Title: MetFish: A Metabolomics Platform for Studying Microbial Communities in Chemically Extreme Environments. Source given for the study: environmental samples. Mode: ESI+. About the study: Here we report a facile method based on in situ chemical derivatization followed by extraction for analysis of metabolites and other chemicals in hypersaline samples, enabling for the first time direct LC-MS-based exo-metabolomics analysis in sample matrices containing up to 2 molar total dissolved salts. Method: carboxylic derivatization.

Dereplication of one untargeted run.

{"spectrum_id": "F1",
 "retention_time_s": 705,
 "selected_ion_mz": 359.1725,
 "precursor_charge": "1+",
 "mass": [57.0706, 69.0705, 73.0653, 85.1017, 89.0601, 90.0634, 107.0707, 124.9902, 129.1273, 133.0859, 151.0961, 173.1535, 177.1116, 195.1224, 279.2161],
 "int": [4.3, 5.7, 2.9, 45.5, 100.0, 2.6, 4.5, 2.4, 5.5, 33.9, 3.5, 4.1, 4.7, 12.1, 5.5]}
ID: Assigned ions: 195.1224 C8H19O5+, 133.0859 C6H13O3+, 89.0601 C4H9O2+, 85.1017 C6H13+. Ion C14H31O8S+, likely [M+H]+ of C14H30O8S; structure open. Class: Organic sulfuric acids and derivatives.
Candidates for C14H30O8S [M+H]+, with the chance of each: CCCCCCOCCOCCOCCOCCOS(=O)(=O)O (0.53); something else (0.47)

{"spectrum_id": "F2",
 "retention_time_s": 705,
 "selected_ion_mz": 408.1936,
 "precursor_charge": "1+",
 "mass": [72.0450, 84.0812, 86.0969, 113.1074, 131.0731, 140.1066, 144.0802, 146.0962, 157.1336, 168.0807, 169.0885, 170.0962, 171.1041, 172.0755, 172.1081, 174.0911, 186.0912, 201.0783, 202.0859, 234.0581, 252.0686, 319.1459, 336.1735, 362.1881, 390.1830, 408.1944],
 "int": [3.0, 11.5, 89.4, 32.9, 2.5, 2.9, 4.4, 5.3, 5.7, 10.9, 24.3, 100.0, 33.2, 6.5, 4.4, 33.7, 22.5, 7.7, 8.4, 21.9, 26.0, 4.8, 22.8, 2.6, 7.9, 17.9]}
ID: Ion C20H30N3O4S+, likely [M+H]+ of C20H29N3O4S; structure open. Class: Naphthalenes.
Candidates for C20H29N3O4S [M+H]+, with the chance of each: CC(O)C(=O)NCCCCCNS(=O)(=O)c1cccc2c(N(C)C)cccc12 (in silico) (0.21); something else (0.79)

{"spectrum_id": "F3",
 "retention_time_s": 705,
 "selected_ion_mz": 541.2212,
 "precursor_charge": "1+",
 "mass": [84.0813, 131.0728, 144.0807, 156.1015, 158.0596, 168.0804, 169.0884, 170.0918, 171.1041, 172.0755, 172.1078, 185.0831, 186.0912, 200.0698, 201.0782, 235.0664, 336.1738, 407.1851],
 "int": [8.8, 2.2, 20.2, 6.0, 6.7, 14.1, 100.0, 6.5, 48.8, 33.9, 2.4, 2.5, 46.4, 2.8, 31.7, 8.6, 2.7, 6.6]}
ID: Fragments: 235.0664 C15H8FN2+, 84.0813 C5H10N+. Best formula C25H30FN8O3P as [M+H]+; not identified further.

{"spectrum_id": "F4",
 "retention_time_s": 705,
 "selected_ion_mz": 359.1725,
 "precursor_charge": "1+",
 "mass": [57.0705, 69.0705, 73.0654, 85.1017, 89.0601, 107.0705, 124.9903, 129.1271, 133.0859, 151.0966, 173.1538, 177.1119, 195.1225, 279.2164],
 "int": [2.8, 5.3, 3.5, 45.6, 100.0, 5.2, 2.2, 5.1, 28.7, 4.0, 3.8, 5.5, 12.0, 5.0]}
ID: Fragment formulas: 89.0601 C4H9O2+, 85.1017 C6H13+. Ion C14H31O8S+, likely [M+H]+ of C14H30O8S; structure open. Class: Organic sulfuric acids and derivatives.
Candidates for C14H30O8S [M+H]+, with the chance of each: CCCCCCOCCOCCOCCOCCOS(=O)(=O)O (0.53); something else (0.47)

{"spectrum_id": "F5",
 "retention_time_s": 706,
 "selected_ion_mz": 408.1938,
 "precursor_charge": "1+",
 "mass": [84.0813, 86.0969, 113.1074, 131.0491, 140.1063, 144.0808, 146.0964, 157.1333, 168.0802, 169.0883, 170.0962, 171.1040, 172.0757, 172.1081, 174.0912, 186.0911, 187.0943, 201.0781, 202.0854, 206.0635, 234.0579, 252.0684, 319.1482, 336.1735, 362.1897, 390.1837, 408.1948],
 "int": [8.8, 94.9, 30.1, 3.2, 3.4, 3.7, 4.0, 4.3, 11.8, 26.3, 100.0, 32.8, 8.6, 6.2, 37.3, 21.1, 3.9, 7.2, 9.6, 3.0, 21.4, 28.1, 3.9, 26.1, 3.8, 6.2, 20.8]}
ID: Peaks explained: 170.0962 C12H12N+, 86.0969 C5H12N+. Ion C20H30N3O4S+, likely [M+H]+ of C20H29N3O4S; structure open. Class: Naphthalenes.
Candidates for C20H29N3O4S [M+H]+, with the chance of each: CC(O)C(=O)NCCCCCNS(=O)(=O)c1cccc2c(N(C)C)cccc12 (in silico) (0.21); something else (0.79)

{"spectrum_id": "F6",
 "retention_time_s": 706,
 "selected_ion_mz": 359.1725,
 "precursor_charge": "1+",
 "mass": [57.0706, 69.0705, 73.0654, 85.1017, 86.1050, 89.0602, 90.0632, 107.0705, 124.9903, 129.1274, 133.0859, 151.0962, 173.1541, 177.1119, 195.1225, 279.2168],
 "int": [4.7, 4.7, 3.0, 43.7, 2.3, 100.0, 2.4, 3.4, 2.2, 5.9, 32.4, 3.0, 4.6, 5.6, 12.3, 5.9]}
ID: Fragments: 89.0602 C4H9O2+, 85.1017 C6H13+. Ion C14H31O8S+, likely [M+H]+ of C14H30O8S; structure open. Class: Organic sulfuric acids and derivatives.
Candidates for C14H30O8S [M+H]+, with the chance of each: CCCCCCOCCOCCOCCOCCOS(=O)(=O)O (0.53); something else (0.47)

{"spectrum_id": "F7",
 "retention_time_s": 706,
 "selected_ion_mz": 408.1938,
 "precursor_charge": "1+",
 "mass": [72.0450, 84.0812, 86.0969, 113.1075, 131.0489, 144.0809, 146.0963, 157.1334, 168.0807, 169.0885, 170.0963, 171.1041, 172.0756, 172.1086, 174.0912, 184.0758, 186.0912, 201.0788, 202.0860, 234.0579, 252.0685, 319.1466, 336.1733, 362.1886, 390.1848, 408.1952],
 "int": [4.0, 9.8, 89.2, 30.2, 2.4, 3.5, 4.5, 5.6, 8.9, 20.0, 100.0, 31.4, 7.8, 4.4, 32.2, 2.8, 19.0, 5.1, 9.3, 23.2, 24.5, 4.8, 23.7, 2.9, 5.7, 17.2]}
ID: Fragment formulas: 174.0912 C11H12NO+, 170.0963 C12H12N+, 113.1075 C6H13N2+, 86.0969 C5H12N+. Ion C20H30N3O4S+, likely [M+H]+ of C20H29N3O4S; structure open.
Candidates for C20H29N3O4S [M+H]+, with the chance of each: CC(O)C(=O)NCCCCCNS(=O)(=O)c1cccc2c(N(C)C)cccc12 (in silico) (0.21); something else (0.79)

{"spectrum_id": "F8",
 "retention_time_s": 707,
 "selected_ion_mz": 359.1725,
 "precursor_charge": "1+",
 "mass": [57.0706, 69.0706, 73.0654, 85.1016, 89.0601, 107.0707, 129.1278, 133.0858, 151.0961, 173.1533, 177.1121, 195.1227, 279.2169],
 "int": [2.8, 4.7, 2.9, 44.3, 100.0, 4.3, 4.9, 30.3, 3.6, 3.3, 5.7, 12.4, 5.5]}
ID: Main product ions: 89.0601 C4H9O2+, 85.1016 C6H13+. Ion C14H31O8S+, likely [M+H]+ of C14H30O8S; structure open. Class: Organic sulfuric acids and derivatives.
Candidates for C14H30O8S [M+H]+, with the chance of each: CCCCCCOCCOCCOCCOCCOS(=O)(=O)O (0.53); something else (0.47)

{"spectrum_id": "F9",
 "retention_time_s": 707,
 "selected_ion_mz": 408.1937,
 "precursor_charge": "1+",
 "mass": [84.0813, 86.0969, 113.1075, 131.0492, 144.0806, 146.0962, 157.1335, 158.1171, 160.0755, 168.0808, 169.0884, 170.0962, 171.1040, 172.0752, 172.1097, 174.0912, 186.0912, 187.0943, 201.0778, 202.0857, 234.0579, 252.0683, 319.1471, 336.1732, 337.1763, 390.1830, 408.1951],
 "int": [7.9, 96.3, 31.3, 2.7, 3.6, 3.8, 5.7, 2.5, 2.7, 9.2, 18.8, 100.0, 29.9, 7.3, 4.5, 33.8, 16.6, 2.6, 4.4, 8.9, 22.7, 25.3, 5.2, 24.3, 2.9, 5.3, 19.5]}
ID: Peaks explained: 174.0912 C11H12NO+, 170.0962 C12H12N+, 86.0969 C5H12N+. Ion C20H30N3O4S+, likely [M+H]+ of C20H29N3O4S; structure open. Class: Naphthalenes.
Candidates for C20H29N3O4S [M+H]+, with the chance of each: CC(O)C(=O)NCCCCCNS(=O)(=O)c1cccc2c(N(C)C)cccc12 (in silico) (0.21); something else (0.79)

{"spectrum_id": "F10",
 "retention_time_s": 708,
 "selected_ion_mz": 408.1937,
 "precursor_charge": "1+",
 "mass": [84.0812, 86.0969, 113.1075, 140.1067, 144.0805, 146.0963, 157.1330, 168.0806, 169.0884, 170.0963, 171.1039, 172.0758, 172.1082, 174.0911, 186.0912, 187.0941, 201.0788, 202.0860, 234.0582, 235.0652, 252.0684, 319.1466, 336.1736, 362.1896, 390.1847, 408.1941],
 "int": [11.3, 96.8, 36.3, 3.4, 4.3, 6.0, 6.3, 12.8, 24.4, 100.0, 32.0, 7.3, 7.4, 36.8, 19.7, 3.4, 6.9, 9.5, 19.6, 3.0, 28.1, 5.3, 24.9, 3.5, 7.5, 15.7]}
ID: Assigned ions: 174.0911 C11H12NO+, 170.0963 C12H12N+, 113.1075 C6H13N2+, 86.0969 C5H12N+. Ion C20H30N3O4S+, likely [M+H]+ of C20H29N3O4S; structure open. Class: Naphthalenes.
Candidates for C20H29N3O4S [M+H]+, with the chance of each: CC(O)C(=O)NCCCCCNS(=O)(=O)c1cccc2c(N(C)C)cccc12 (in silico) (0.21); something else (0.79)

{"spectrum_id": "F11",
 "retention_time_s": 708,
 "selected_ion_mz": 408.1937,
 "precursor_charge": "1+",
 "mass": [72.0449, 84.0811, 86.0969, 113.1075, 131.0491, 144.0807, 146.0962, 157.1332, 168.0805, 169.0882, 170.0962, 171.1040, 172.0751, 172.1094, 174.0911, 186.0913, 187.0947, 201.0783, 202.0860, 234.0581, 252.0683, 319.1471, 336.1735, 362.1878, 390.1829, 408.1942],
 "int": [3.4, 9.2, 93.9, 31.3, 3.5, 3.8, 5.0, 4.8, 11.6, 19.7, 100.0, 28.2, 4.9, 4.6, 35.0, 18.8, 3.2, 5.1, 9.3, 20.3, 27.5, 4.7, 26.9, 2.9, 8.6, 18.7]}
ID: Assigned ions: 174.0911 C11H12NO+, 170.0962 C12H12N+, 113.1075 C6H13N2+, 86.0969 C5H12N+. Ion C20H30N3O4S+, likely [M+H]+ of C20H29N3O4S; structure open. Class: Naphthalenes.
Candidates for C20H29N3O4S [M+H]+, with the chance of each: CC(O)C(=O)NCCCCCNS(=O)(=O)c1cccc2c(N(C)C)cccc12 (in silico) (0.21); something else (0.79)

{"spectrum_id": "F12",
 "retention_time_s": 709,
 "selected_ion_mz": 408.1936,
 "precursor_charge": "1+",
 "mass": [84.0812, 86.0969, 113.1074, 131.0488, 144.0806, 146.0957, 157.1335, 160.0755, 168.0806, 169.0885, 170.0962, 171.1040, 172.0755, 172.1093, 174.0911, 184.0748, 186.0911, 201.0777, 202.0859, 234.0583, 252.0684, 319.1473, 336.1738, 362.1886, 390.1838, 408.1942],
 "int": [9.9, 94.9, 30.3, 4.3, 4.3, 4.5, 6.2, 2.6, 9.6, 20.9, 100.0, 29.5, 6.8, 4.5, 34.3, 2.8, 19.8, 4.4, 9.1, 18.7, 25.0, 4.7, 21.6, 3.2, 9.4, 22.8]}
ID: Main product ions: 174.0911 C11H12NO+, 170.0962 C12H12N+, 113.1074 C6H13N2+, 86.0969 C5H12N+. Ion C20H30N3O4S+, likely [M+H]+ of C20H29N3O4S; structure open. Class: Naphthalenes.
Candidates for C20H29N3O4S [M+H]+, with the chance of each: CC(O)C(=O)NCCCCCNS(=O)(=O)c1cccc2c(N(C)C)cccc12 (in silico) (0.21); something else (0.79)

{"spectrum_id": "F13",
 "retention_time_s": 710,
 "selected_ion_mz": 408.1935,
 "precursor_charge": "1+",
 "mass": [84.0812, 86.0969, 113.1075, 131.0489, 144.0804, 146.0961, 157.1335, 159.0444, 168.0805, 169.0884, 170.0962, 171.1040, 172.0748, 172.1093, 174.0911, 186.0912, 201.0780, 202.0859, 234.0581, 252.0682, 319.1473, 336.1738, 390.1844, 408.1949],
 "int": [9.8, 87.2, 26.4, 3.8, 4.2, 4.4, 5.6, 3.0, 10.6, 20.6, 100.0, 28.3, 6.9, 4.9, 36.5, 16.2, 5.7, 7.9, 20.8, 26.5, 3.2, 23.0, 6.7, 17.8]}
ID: Peaks explained: 336.1738 C17H26N3O2S+, 234.0581 C12H12NO2S+, 174.0911 C11H12NO+, 170.0962 C12H12N+, 113.1075 C6H13N2+, 86.0969 C5H12N+. Ion C20H30N3O4S+, likely [M+H]+ of C20H29N3O4S; structure open. Class: Naphthalenes.
Candidates for C20H29N3O4S [M+H]+, with the chance of each: CC(O)C(=O)NCCCCCNS(=O)(=O)c1cccc2c(N(C)C)cccc12 (in silico) (0.21); something else (0.79)

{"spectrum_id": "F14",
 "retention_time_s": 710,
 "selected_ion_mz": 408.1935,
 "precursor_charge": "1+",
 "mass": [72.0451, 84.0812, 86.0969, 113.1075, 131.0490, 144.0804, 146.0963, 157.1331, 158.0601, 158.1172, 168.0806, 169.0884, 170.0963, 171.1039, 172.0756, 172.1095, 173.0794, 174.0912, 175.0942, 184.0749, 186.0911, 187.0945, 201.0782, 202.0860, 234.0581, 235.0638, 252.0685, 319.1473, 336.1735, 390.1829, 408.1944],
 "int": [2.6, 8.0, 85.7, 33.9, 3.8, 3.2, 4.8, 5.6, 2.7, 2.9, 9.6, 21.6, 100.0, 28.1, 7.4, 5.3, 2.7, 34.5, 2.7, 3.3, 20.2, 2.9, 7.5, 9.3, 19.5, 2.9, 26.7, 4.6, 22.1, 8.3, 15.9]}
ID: Fragment formulas: 170.0963 C12H12N+, 86.0969 C5H12N+. Ion C20H30N3O4S+, likely [M+H]+ of C20H29N3O4S; structure open. Class: Naphthalenes.
Candidates for C20H29N3O4S [M+H]+, with the chance of each: CC(O)C(=O)NCCCCCNS(=O)(=O)c1cccc2c(N(C)C)cccc12 (in silico) (0.21); something else (0.79)

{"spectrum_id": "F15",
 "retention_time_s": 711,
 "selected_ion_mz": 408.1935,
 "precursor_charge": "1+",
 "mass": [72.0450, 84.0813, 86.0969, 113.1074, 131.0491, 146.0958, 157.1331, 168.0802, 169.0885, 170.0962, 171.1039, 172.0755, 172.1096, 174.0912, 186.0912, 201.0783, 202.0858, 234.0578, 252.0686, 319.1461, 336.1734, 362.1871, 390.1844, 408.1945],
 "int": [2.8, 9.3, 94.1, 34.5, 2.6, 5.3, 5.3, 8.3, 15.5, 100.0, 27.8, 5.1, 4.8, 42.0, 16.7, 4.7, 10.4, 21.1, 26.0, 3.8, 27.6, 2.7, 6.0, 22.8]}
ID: Peaks explained: 170.0962 C12H12N+, 86.0969 C5H12N+. Ion C20H30N3O4S+, likely [M+H]+ of C20H29N3O4S; structure open. Class: Naphthalenes.
Candidates for C20H29N3O4S [M+H]+, with the chance of each: CC(O)C(=O)NCCCCCNS(=O)(=O)c1cccc2c(N(C)C)cccc12 (in silico) (0.21); something else (0.79)

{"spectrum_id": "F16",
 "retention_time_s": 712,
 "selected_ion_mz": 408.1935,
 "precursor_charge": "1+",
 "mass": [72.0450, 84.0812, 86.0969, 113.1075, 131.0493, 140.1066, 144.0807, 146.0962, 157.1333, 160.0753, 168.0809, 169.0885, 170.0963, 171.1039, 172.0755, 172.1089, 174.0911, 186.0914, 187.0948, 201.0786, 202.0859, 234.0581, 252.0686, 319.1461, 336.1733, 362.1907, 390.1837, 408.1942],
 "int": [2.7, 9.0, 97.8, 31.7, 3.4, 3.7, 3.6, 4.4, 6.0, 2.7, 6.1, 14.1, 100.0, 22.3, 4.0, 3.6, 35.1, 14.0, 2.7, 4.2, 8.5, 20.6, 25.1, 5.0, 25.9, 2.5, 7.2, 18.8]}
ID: Fragments: 170.0963 C12H12N+, 86.0969 C5H12N+. Ion C20H30N3O4S+, likely [M+H]+ of C20H29N3O4S; structure open.
Candidates for C20H29N3O4S [M+H]+, with the chance of each: CC(O)C(=O)NCCCCCNS(=O)(=O)c1cccc2c(N(C)C)cccc12 (in silico) (0.21); something else (0.79)

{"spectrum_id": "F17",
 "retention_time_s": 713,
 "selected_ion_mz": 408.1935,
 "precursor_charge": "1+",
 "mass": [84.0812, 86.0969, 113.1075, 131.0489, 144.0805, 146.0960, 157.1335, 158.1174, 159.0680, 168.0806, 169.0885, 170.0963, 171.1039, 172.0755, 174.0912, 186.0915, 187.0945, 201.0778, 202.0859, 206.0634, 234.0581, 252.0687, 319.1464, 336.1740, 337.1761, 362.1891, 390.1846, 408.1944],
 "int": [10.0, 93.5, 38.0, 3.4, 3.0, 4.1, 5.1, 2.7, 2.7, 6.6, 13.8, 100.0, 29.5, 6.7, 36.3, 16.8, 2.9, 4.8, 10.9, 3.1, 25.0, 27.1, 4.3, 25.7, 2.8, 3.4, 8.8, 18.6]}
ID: Fragments: 170.0963 C12H12N+, 86.0969 C5H12N+. Ion C20H30N3O4S+, likely [M+H]+ of C20H29N3O4S; structure open. Class: Naphthalenes.
Candidates for C20H29N3O4S [M+H]+, with the chance of each: CC(O)C(=O)NCCCCCNS(=O)(=O)c1cccc2c(N(C)C)cccc12 (in silico) (0.21); something else (0.79)

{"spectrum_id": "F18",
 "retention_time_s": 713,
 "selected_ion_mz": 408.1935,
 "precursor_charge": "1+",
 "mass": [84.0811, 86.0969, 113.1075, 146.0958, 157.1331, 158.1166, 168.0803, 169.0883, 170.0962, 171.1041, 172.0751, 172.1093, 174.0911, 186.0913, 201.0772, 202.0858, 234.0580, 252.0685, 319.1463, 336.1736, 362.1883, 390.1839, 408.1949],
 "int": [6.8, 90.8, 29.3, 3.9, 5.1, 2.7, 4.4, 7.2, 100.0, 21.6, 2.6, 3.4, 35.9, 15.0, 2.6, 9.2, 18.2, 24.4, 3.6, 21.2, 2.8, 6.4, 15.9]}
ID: Assigned ions: 174.0911 C11H12NO+, 170.0962 C12H12N+, 113.1075 C6H13N2+, 86.0969 C5H12N+. Ion C20H30N3O4S+, likely [M+H]+ of C20H29N3O4S; structure open. Class: Naphthalenes.
Candidates for C20H29N3O4S [M+H]+, with the chance of each: CC(O)C(=O)NCCCCCNS(=O)(=O)c1cccc2c(N(C)C)cccc12 (in silico) (0.21); something else (0.79)
